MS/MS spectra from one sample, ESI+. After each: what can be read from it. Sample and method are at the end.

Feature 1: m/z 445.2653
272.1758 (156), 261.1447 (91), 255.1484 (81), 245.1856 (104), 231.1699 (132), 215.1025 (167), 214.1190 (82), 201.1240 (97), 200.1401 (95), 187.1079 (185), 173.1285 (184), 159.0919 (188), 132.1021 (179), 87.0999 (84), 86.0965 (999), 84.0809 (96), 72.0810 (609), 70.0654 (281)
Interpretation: Ion C20H37N4O7+, likely [M+H]+ of C20H36N4O7; structure open. Confidence 0.93. Retention time: 2.6 min.
Fragment ions: 70.0654 C4H8N+ | 72.0810 C4H10N+ | 84.0809 C5H10N+ | 86.0965 C5H12N+ | 132.1021 C6H14NO2+ | 159.0919 C10H11N2+ | 173.1285 C8H17N2O2+ | 187.1079 C8H15N2O3+ | 200.1401 C9H18N3O2+ | 201.1240 C9H17N2O3+ | 214.1190 C9H16N3O3+ | 215.1025 C9H15N2O4+ | 231.1699 C11H23N2O3+ | 245.1856 C12H25N2O3+ | 261.1447 C11H21N2O5+ (C9H16N2O2 lost)

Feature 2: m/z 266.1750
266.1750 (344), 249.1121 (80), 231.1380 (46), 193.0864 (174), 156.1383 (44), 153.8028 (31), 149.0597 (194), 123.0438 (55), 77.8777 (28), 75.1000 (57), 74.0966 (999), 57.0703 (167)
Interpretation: Ion formula C15H24NO3+; adduct and structure open. Likely class: Phenols. Confidence 1.00. Retention time: 3.5 min.
Fragment ions: 57.0703 C4H9+ | 74.0966 C4H12N+ (C11H12O3 lost) | 123.0438 C7H7O2+ (C8H17NO lost) | 149.0597 C9H9O2+ (C6H15NO lost) | 156.1383 C9H18NO+ (C6H6O2 lost) | 193.0864 C11H13O3+ (C4H11N lost) | 231.1380 C15H19O2+ (H2O + NH3 lost) | 266.1750 C15H24NO3+ precursor

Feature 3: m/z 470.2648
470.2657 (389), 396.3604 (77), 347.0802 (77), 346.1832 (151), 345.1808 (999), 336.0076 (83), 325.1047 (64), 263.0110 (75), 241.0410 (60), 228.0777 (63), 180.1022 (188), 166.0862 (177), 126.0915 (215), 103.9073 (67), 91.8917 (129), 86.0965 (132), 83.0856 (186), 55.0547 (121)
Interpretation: Ion formula C26H36N3O5+; adduct and structure open. May be an in-source fragment. Confidence 0.92. Retention time: 3.3 min.
Fragment ions: 55.0547 C4H7+ | 83.0856 C6H11+ | 86.0965 C5H12N+ | 126.0915 C7H12NO+ | 166.0862 C9H12NO2+ | 180.1022 C10H14NO2+ | 228.0777 C12H10N3O2+ | 345.1808 C19H25N2O4+ (C7H11NO lost) | 470.2657 C26H36N3O5+ precursor

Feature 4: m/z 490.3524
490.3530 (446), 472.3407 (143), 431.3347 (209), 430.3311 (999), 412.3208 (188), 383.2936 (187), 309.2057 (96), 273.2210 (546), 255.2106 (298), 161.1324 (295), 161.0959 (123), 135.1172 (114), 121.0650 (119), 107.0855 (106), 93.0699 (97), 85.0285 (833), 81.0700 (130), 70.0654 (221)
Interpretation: Ion formula C29H48NO5+; adduct and structure open. Likely class: Steroids and steroid derivatives. Confidence 1.00. Retention time: 3.8 min.
Fragment ions: 70.0654 C4H8N+ | 81.0700 C6H9+ | 85.0285 C4H5O2+ | 93.0699 C7H9+ | 107.0855 C8H11+ | 121.0650 C8H9O+ | 135.1172 C10H15+ | 161.0959 C11H13O+ | 161.1324 C12H17+ | 255.2106 C19H27+ | 273.2210 C19H29O+ | 309.2057 C18H29O4+ (C11H19NO lost) | 383.2936 C26H39O2+ (C3H9NO3 lost) | 412.3208 C27H42NO2+ (C2H6O3 lost) | 430.3311 C27H44NO3+ (C2H4O2 lost) | 490.3530 C29H48NO5+ precursor

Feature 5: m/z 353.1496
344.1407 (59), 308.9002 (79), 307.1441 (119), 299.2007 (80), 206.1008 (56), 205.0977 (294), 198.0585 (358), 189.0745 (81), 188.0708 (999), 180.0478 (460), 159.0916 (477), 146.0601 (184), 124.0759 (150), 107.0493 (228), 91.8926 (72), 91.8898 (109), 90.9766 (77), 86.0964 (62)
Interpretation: Ion formula C20H21N2O4+; adduct and structure open. Likely class: Carboxylic acids and derivatives. Confidence 0.92. Retention time: 3.5 min.
Fragment ions: 86.0964 C5H12N+ | 107.0493 C7H7O+ | 124.0759 C7H10NO+ | 146.0601 C9H8NO+ | 159.0916 C10H11N2+ (C10H10O4 lost) | 188.0708 C11H10NO2+ (C9H11NO2 lost) | 205.0977 C11H13N2O2+ (C9H8O2 lost) | 307.1441 C19H19N2O2+ (CH2O2 lost)

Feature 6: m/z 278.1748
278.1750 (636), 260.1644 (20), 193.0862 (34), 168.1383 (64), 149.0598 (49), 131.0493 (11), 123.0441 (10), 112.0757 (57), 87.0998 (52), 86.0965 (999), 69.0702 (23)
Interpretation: Ion formula C16H24NO3+; adduct and structure open. Likely class: Piperidines. Confidence 1.00. Retention time: 3.7 min.
Fragment ions: 86.0965 C5H12N+ (C11H12O3 lost) | 112.0757 C6H10NO+ (C10H14O2 lost) | 149.0598 C9H9O2+ (C7H15NO lost) | 168.1383 C10H18NO+ (C6H6O2 lost) | 278.1750 C16H24NO3+ precursor

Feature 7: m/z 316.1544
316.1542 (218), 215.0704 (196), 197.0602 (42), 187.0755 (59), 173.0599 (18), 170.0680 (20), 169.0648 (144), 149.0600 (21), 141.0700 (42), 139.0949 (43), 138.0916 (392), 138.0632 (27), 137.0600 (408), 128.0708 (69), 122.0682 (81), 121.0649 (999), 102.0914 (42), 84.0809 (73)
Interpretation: Ion C18H22NO4+, likely [M+H]+ of C18H21NO4; structure open. Likely class: Phenols. Confidence 0.98. Retention time: 3.1 min.
Ranked candidates for C18H21NO4 [M+H]+: 45% n-dihydroferuloyltyramine, COc1cc(CCC(=O)NCCc2ccc(O)cc2)ccc1O | 55% not listed
Fragment ions: 84.0809 C5H10N+ | 102.0914 C5H12NO+ | 121.0649 C8H9O+ (C10H13NO3 lost) | 128.0708 C6H10NO2+ (C12H12O2 lost) | 137.0600 C8H9O2+ (C10H13NO2 lost) | 138.0916 C8H12NO+ (C10H10O3 lost) | 141.0700 C11H9+ (C7H13NO4 lost) | 169.0648 C12H9O+ (C6H13NO3 lost) | 187.0755 C12H11O2+ (C6H11NO2 lost) | 197.0602 C13H9O2+ (C5H13NO2 lost) | 215.0704 C13H11O3+ (C5H11NO lost) | 316.1542 C18H22NO4+ precursor

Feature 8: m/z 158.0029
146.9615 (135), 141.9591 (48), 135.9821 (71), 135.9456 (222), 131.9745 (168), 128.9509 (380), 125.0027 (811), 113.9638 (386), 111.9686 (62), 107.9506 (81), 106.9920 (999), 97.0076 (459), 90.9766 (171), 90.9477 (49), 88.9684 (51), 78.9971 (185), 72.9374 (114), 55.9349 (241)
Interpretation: Unknown. Retention time: 3.2 min.

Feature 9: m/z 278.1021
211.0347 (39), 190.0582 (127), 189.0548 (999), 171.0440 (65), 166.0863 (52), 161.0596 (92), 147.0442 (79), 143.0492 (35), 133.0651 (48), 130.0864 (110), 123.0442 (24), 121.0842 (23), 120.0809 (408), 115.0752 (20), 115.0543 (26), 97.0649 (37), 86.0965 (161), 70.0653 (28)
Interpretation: Ion C14H16NO5+, likely [M+H]+ of C14H15NO5; structure open. Likely class: Carboxylic acids and derivatives. Confidence 0.97. Retention time: 2.6 min.
Ranked candidates for C14H15NO5 [M+H]+: 15% CC(NC(=O)C=CC=Cc1ccc(O)c(O)c1)C(=O)O (in silico) | 5% CC(NC(=O)C=CC=Cc1cc(O)cc(O)c1)C(=O)O (in silico) | 80% not listed
Fragment ions: 120.0809 C8H10N+ (C6H6O5 lost) | 130.0864 C6H12NO2+ (C8H4O3 lost) | 133.0651 C9H9O+ (C5H7NO4 lost) | 147.0442 C9H7O2+ (C5H9NO3 lost) | 161.0596 C10H9O2+ (C4H7NO3 lost) | 166.0863 C9H12NO2+ (C5H4O3 lost) | 171.0440 C11H7O2+ (C3H9NO3 lost) | 189.0548 C11H9O3+ (C3H7NO2 lost)

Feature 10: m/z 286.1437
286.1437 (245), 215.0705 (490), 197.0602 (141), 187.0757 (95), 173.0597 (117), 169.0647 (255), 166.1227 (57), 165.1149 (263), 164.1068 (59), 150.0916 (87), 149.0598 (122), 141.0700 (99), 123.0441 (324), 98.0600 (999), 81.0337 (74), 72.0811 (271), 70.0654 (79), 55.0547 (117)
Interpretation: Ion C17H20NO3+, likely [M+H]+ of C17H19NO3; structure open. Confidence 0.95. Retention time: 3.7 min.
Ranked candidates for C17H19NO3 [M+H]+: 17% O=C(C=CC=CC=Cc1ccc(O)c(O)c1)N1CCCC1 (in silico) | 83% not listed
Fragment ions: 55.0547 C4H7+ | 70.0654 C4H8N+ | 72.0811 C4H10N+ | 81.0337 C5H5O+ | 98.0600 C5H8NO+ (C12H12O2 lost) | 123.0441 C7H7O2+ (C10H13NO lost) | 141.0700 C11H9+ (C6H11NO3 lost) | 149.0598 C9H9O2+ (C8H11NO lost) | 150.0916 C9H12NO+ (C8H8O2 lost) | 164.1068 C10H14NO+ (C7H6O2 lost) | 165.1149 C10H15NO+• | 166.1227 C10H16NO+ (C7H4O2 lost) | 169.0647 C12H9O+ (C5H11NO2 lost) | 173.0597 C11H9O2+ (C6H11NO lost) | 187.0757 C12H11O2+ (C5H9NO lost) | 197.0602 C13H9O2+ (C4H11NO lost) | 215.0705 C13H11O3+ (C4H9N lost) | 286.1437 C17H20NO3+ precursor

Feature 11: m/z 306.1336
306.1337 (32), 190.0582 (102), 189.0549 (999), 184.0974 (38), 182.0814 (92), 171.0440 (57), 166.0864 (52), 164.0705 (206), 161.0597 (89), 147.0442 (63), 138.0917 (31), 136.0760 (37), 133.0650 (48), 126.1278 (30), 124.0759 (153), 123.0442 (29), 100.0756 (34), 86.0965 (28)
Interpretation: Ion C16H20NO5+, likely [M+H]+ of C16H19NO5; structure open. Confidence 0.96. Retention time: 2.9 min.
Ranked candidates for C16H19NO5 [M+H]+: 15% CC(C)C(NC(=O)C=CC=Cc1ccc(O)c(O)c1)C(=O)O (in silico) | 6% CC(C)C(NC(=O)C=CC=Cc1cc(O)cc(O)c1)C(=O)O (in silico) | 79% not listed
Fragment ions: 124.0759 C7H10NO+ (C9H10O4 lost) | 133.0650 C9H9O+ (C7H11NO4 lost) | 147.0442 C9H7O2+ (C7H13NO3 lost) | 161.0597 C10H9O2+ (C6H11NO3 lost) | 164.0705 C9H10NO2+ (C7H10O3 lost) | 166.0864 C9H12NO2+ (C7H8O3 lost) | 171.0440 C11H7O2+ (C5H13NO3 lost) | 182.0814 C9H12NO3+ (C7H8O2 lost) | 189.0549 C11H9O3+ (C5H11NO2 lost) | 306.1337 C16H20NO5+ precursor

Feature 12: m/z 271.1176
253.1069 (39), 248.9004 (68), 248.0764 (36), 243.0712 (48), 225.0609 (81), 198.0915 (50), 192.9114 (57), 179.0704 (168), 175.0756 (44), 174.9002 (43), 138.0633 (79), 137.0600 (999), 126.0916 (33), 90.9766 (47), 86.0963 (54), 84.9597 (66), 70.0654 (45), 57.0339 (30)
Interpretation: Ion C13H19O6+, likely [M+H]+ of C13H18O6; structure open. Confidence 0.95. Retention time: 2.5 min.
Ranked candidates for C13H18O6 [M+H]+: 10% COc1cc(CCC(=O)OCC(O)CO)ccc1O (in silico) | 4% COc1ccc(CCC(=O)OCC(O)CO)cc1O (in silico) | 3% COc1cc(CCC(=O)OC(CO)CO)ccc1O (in silico) | 83% not listed
Fragment ions: 137.0600 C8H9O2+ (C5H10O4 lost) | 175.0756 C11H11O2+ (C2H8O4 lost) | 179.0704 C10H11O3+ (C3H8O3 lost)

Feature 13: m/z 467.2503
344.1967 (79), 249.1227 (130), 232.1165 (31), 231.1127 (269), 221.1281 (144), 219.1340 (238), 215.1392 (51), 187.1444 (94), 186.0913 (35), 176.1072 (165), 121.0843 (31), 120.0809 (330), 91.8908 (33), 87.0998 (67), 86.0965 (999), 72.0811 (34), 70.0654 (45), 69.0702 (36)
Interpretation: Ion C22H35N4O7+, likely [M+H]+ of C22H34N4O7; structure open. Likely class: Polypeptides. Confidence 0.99. Retention time: 2.5 min.
Ranked candidates for C22H34N4O7 [M+H]+: 15% CCC(C)C(NC(=O)C(NC(=O)C(N)Cc1ccccc1)C(C)O)C(=O)NC(CO)C(=O)O (in silico) | 85% not listed
Fragment ions: 70.0654 C4H8N+ | 86.0965 C5H12N+ | 120.0809 C8H10N+ | 176.1072 C11H14NO+ | 187.1444 C9H19N2O2+ | 215.1392 C10H19N2O3+ | 219.1340 C9H19N2O4+ | 221.1281 C12H17N2O2+ | 231.1127 C13H15N2O2+ | 249.1227 C13H17N2O3+ | 344.1967 C19H26N3O3+ (C3H9NO4 lost)

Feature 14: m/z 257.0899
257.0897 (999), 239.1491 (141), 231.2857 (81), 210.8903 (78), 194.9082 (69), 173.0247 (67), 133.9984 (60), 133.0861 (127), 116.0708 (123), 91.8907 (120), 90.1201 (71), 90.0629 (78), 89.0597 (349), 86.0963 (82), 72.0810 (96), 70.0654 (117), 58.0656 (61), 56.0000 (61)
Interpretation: Ion formula C12H14N2NaO3+; adduct and structure open. This ion alone may not settle the call. Confidence 0.97. Retention time: 2.8 min.
Fragment ions: 58.0656 C3H8N+ (C9H6NNaO3 lost) | 70.0654 C4H8N+ (C8H6NNaO3 lost) | 72.0810 C4H10N+ (C8H4NNaO3 lost) | 116.0708 C5H10NO2+ (C7H4NNaO lost) | 133.9984 C5H3NaO3+• | 257.0897 C12H14N2NaO3+ precursor

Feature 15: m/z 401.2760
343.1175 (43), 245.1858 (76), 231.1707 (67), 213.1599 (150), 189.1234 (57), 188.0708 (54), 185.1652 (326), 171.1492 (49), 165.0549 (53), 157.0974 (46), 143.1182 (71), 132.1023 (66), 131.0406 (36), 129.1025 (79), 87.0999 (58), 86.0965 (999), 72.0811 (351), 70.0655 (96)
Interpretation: Ion C19H37N4O5+, likely [M+H]+ of C19H36N4O5; structure open. Likely class: Polypeptides. Confidence 0.95. Retention time: 2.8 min.
Fragment ions: 70.0655 C4H8N+ | 72.0811 C4H10N+ | 86.0965 C5H12N+ | 129.1025 C6H13N2O+ | 132.1023 C6H14NO2+ | 143.1182 C7H15N2O+ | 157.0974 C7H13N2O2+ | 165.0549 C9H9O3+ | 171.1492 C9H19N2O+ | 185.1652 C10H21N2O+ | 188.0708 C11H10NO2+ | 189.1234 C8H17N2O3+ | 213.1599 C11H21N2O2+ (C8H16N2O3 lost) | 231.1707 C11H23N2O3+ (C8H14N2O2 lost) | 245.1858 C12H25N2O3+ (C7H12N2O2 lost)

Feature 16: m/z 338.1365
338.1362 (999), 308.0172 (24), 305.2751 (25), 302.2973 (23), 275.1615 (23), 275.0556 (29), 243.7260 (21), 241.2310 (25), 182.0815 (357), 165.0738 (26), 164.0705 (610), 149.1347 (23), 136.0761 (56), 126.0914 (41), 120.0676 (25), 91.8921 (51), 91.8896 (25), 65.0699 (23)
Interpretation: Ion C18H21NNaO4+, likely [M+Na]+ of C18H21NO4; structure open. This ion alone may not settle the call. Confidence 0.91. Retention time: 3.1 min.
Fragment ions: 126.0914 C7H12NO+ | 136.0761 C8H10NO+ | 164.0705 C9H10NO2+ (C9H11NaO2 lost) | 182.0815 C9H12NO3+ (C9H9NaO lost) | 338.1362 C18H21NNaO4+ precursor

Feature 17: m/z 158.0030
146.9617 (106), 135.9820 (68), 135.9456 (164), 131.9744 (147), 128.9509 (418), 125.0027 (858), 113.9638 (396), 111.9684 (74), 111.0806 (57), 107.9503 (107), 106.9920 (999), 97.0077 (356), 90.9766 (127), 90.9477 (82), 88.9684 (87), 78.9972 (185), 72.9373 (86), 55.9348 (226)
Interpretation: No annotation. Retention time: 3.0 min.

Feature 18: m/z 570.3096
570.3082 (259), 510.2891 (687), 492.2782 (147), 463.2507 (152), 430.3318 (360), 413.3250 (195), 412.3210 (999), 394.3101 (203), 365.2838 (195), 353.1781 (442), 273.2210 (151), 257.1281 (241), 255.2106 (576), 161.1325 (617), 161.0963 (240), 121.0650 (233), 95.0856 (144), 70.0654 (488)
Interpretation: Ion C29H48NO8S+, likely [M+H]+ of C29H47NO8S; structure open. Likely class: Steroids and steroid derivatives. Confidence 0.91. Retention time: 3.5 min.
Fragment ions: 70.0654 C4H8N+ | 95.0856 C7H11+ | 121.0650 C8H9O+ | 161.0963 C11H13O+ | 161.1325 C12H17+ | 255.2106 C19H27+ | 273.2210 C19H29O+ | 353.1781 C19H29O4S+ | 365.2838 C26H37O+ | 394.3101 C27H40NO+ (C2H8O7S lost) | 412.3210 C27H42NO2+ (C2H6O6S lost) | 430.3318 C27H44NO3+ (C2H4O5S lost) | 463.2507 C26H39O5S+ (C3H9NO3 lost) | 492.2782 C27H42NO5S+ (C2H6O3 lost) | 510.2891 C27H44NO6S+ (C2H4O2 lost) | 570.3082 C29H48NO8S+ precursor

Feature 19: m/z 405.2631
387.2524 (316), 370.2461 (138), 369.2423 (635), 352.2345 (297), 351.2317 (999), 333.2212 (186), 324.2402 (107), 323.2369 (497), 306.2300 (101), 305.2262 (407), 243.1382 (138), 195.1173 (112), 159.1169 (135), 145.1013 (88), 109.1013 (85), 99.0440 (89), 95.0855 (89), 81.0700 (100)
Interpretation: Tentative: 3a-7,12-diketo-cholanic-acid (C24H36O5, [M+H]+), CC(CCC(=O)O)C1CCC2C3C(=O)CC4CC(O)CCC4(C)C3CC(=O)C12C, or a close isomer. Compound class: Lipids and lipid-like molecules / Steroids and steroid derivatives. Retention time: 3.9 min.
Fragment ions: 95.0855 C7H11+ | 109.1013 C8H13+ | 145.1013 C11H13+ | 159.1169 C12H15+ | 195.1173 C15H15+ | 243.1382 C16H19O2+ (C8H18O3 lost) | 305.2262 C23H29+ (CH8O5 lost) | 323.2369 C23H31O+ (CH6O4 lost) | 333.2212 C24H29O+ (H8O4 lost) | 351.2317 C24H31O2+ (3 H2O lost) | 369.2423 C24H33O3+ (2 H2O lost) | 387.2524 C24H35O4+ (H2O lost)

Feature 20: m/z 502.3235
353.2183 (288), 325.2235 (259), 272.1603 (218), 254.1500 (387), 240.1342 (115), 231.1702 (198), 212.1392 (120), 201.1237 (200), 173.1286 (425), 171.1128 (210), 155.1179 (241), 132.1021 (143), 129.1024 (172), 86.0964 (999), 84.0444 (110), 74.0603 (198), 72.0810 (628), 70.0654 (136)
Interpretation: Ion C23H44N5O7+, likely [M+H]+ of C23H43N5O7; structure open. Likely class: Polypeptides. Confidence 0.97. Retention time: 2.7 min.
Fragment ions: 70.0654 C4H8N+ | 72.0810 C4H10N+ | 74.0603 C3H8NO+ | 84.0444 C4H6NO+ | 86.0964 C5H12N+ | 129.1024 C6H13N2O+ | 132.1021 C6H14NO2+ | 155.1179 C8H15N2O+ | 171.1128 C8H15N2O2+ | 173.1286 C8H17N2O2+ | 201.1237 C9H17N2O3+ | 212.1392 C10H18N3O2+ | 231.1702 C11H23N2O3+ | 240.1342 C11H18N3O3+ | 254.1500 C12H20N3O3+ | 272.1603 C12H22N3O4+ | 325.2235 C16H29N4O3+ (C7H15NO4 lost) | 353.2183 C17H29N4O4+ (C6H15NO3 lost)

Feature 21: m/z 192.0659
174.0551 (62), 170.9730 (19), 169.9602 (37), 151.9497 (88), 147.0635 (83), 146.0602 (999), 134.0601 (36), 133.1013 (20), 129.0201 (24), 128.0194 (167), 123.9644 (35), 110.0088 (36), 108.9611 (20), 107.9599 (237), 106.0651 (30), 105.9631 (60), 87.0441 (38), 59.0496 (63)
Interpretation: Ion C10H10NO3+, likely [M+H]+ of C10H9NO3; structure open. Confidence 0.94. Retention time: 2.5 min.
Ranked candidates for C10H9NO3 [M+H]+: 21% 5-hydroxyindole-3-acetic acid, O=C(O)Cc1c[nH]c2ccc(O)cc12 | 9% (2-oxo-2,3-dihydro-1H-indol-3-yl)acetic acid, O=C(O)CC1C(O)=Nc2ccccc21 | 70% not listed
Fragment ions: 146.0602 C9H8NO+ (CH2O2 lost) | 174.0551 C10H8NO2+ (H2O lost)

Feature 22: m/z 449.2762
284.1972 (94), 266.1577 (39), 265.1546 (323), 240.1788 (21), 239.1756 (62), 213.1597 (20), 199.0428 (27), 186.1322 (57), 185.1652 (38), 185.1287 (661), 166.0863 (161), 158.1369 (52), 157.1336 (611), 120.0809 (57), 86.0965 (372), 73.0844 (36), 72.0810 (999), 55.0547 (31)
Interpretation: Ion C23H37N4O5+, likely [M+H]+ of C23H36N4O5; structure open. Likely class: Polypeptides. Confidence 0.99. Retention time: 3.0 min.
Fragment ions: 72.0810 C4H10N+ | 86.0965 C5H12N+ | 120.0809 C8H10N+ | 157.1336 C8H17N2O+ | 166.0863 C9H12NO2+ | 185.1287 C9H17N2O2+ | 239.1756 C13H23N2O2+ | 265.1546 C14H21N2O3+ (C9H16N2O2 lost) | 284.1972 C14H26N3O3+ (C9H11NO2 lost)

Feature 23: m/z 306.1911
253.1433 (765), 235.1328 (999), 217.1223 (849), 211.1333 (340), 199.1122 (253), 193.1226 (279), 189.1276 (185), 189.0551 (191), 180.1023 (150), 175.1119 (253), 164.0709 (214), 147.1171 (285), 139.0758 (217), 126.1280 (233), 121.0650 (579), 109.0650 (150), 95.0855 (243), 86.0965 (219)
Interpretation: Ion formula C14H28NO6+; adduct and structure open. Confidence 0.99. Retention time: 3.0 min.
Fragment ions: 95.0855 C7H11+ | 109.0650 C7H9O+ (C7H19NO5 lost) | 121.0650 C8H9O+ (C6H19NO5 lost) | 139.0758 C8H11O2+ (C6H17NO4 lost) | 147.1171 C11H15+ (C3H13NO6 lost) | 164.0709 C9H10NO2+ (C5H18O4 lost) | 175.1119 C12H15O+ (C2H13NO5 lost) | 189.1276 C13H17O+ (CH11NO5 lost) | 193.1226 C12H17O2+ (C2H11NO4 lost) | 211.1333 C12H19O3+ (C2H9NO3 lost) | 217.1223 C14H17O2+ (H11NO4 lost) | 235.1328 C14H19O3+ (H9NO3 lost) | 253.1433 C14H21O4+ (2 H2O + NH3 lost)

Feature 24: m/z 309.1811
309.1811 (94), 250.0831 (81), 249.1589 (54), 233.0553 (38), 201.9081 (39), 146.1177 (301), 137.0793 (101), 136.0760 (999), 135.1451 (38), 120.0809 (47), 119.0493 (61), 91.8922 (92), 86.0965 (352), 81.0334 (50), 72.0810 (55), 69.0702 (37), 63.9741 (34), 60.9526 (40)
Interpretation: Ion C16H25N2O4+, likely [M+H]+ of C16H24N2O4; structure open. Likely class: Carboxylic acids and derivatives. Confidence 0.95. Retention time: 2.7 min.
Ranked candidates for C16H24N2O4 [M+H]+: 21% COC(=O)C(CC(C)C)NC(=O)C(N)Cc1ccc(O)cc1 (in silico) | 79% not listed
Fragment ions: 72.0810 C4H10N+ | 81.0334 C5H5O+ | 86.0965 C5H12N+ | 119.0493 C8H7O+ (C8H18N2O3 lost) | 120.0809 C8H10N+ (C8H15NO4 lost) | 136.0760 C8H10NO+ (C8H15NO3 lost) | 146.1177 C7H16NO2+ (C9H9NO2 lost) | 309.1811 C16H25N2O4+ precursor

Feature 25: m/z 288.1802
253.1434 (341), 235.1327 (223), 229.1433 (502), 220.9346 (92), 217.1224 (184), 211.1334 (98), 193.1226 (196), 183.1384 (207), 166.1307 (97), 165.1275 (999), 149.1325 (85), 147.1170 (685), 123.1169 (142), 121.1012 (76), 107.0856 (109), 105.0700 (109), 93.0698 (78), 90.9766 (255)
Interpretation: Ion C14H26NO5+, likely [M+NH4]+ of C14H22O5; structure open. Confidence 0.99. Retention time: 3.4 min.
Fragment ions: 93.0698 C7H9+ (C7H17NO5 lost) | 105.0700 C8H9+ (C6H17NO5 lost) | 107.0856 C8H11+ (C6H15NO5 lost) | 121.1012 C9H13+ (C5H13NO5 lost) | 123.1169 C9H15+ (C5H11NO5 lost) | 147.1170 C11H15+ (C3H11NO5 lost) | 149.1325 C11H17+ (C3H9NO5 lost) | 165.1275 C11H17O+ (C3H9NO4 lost) | 183.1384 C11H19O2+ (C3H7NO3 lost) | 193.1226 C12H17O2+ (C2H9NO3 lost) | 211.1334 C12H19O3+ (C2H7NO2 lost) | 217.1224 C14H17O2+ (H9NO3 lost) | 229.1433 C12H21O4+ (C2H5NO lost) | 235.1327 C14H19O3+ (2 H2O + NH3 lost) | 253.1434 C14H21O4+ (H2O + NH3 lost)

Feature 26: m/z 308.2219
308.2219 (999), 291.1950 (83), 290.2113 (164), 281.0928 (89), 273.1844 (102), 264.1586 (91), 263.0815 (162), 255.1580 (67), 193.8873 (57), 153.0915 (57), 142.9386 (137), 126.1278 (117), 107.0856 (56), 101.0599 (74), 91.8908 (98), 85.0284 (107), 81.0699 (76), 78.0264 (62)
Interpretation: Ion formula C18H30NO3+; adduct and structure open. Confidence 0.96. Retention time: 3.5 min.
Fragment ions: 81.0699 C6H9+ | 85.0284 C4H5O2+ | 101.0599 C5H9O2+ | 107.0856 C8H11+ | 126.1278 C8H16N+ (C10H14O3 lost) | 153.0915 C9H13O2+ (C9H17NO lost) | 264.1586 C15H22NO3+ (C3H8 lost) | 273.1844 C18H25O2+ (H2O + NH3 lost) | 290.2113 C18H28NO2+ (H2O lost) | 291.1950 C18H27O3+ (NH3 lost) | 308.2219 C18H30NO3+ precursor

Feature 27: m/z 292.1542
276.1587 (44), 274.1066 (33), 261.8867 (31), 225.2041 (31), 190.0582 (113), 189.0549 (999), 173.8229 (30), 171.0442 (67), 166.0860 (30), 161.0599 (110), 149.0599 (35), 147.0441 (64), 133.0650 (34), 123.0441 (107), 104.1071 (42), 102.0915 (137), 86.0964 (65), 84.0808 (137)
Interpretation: Ion formula C16H22NO4+; adduct and structure open. Confidence 0.98. Retention time: 2.9 min.
Fragment ions: 84.0808 C5H10N+ | 86.0964 C5H12N+ | 102.0915 C5H12NO+ (C11H10O3 lost) | 104.1071 C5H14NO+ (C11H8O3 lost) | 123.0441 C7H7O2+ (C9H15NO2 lost) | 147.0441 C9H7O2+ (C7H15NO2 lost) | 161.0599 C10H9O2+ (C6H13NO2 lost) | 189.0549 C11H9O3+ (C5H13NO lost)

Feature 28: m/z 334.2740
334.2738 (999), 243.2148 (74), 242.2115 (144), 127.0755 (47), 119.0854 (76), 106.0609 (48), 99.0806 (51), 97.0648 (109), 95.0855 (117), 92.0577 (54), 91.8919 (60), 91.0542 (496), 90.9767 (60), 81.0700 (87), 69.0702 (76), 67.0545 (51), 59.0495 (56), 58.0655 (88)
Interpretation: Ion C21H36NO2+, likely [M]+ of C21H36NO2; structure open. Likely class: Benzene and substituted derivatives. Confidence 0.92. Retention time: 3.9 min.
Ranked candidates for C21H36NO2 [M]+: 22% C[N+](C)(CCCCCCCCCCCC(=O)O)Cc1ccccc1 (in silico) | 78% not listed
Fragment ions: 58.0655 C3H8N+ | 59.0495 C3H7O+ | 67.0545 C5H7+ | 69.0702 C5H9+ | 81.0700 C6H9+ | 91.0542 C7H7+ | 95.0855 C7H11+ | 97.0648 C6H9O+ | 99.0806 C6H11O+ | 119.0854 C9H11+ | 127.0755 C7H11O2+ | 242.2115 C14H28NO2+ (C7H8 lost) | 334.2738 C21H36NO2+ precursor

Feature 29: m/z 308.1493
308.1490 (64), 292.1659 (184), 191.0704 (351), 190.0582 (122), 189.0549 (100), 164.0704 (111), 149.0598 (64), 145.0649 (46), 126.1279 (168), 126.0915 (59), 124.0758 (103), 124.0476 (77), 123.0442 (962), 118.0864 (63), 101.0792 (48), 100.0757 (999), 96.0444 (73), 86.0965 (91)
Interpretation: Ion formula C16H22NO5+; adduct and structure open. Confidence 0.93. Retention time: 2.9 min.
Fragment ions: 86.0965 C5H12N+ | 96.0444 C5H6NO+ | 100.0757 C5H10NO+ | 118.0864 C5H12NO2+ (C11H10O3 lost) | 123.0442 C7H7O2+ (C9H15NO3 lost) | 124.0758 C7H10NO+ (C9H12O4 lost) | 126.0915 C7H12NO+ (C9H10O4 lost) | 126.1279 C8H16N+ (C8H6O5 lost) | 145.0649 C10H9O+ (C6H13NO4 lost) | 149.0598 C9H9O2+ (C7H13NO3 lost) | 164.0704 C9H10NO2+ (C7H12O3 lost) | 189.0549 C11H9O3+ (C5H13NO2 lost) | 191.0704 C11H11O3+ (C5H11NO2 lost) | 308.1490 C16H22NO5+ precursor

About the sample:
Species: Homo sapiens
Acquired on: Q Exactive
Preparation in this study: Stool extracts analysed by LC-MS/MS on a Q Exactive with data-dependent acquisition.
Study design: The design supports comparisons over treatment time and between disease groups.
This injection: time: week 14; material: feces; clinical group: ulcerative colitis
Data set: Untargeted Metabolomics Samples UCSD
Keywords: untargeted metabolomics, LCMS
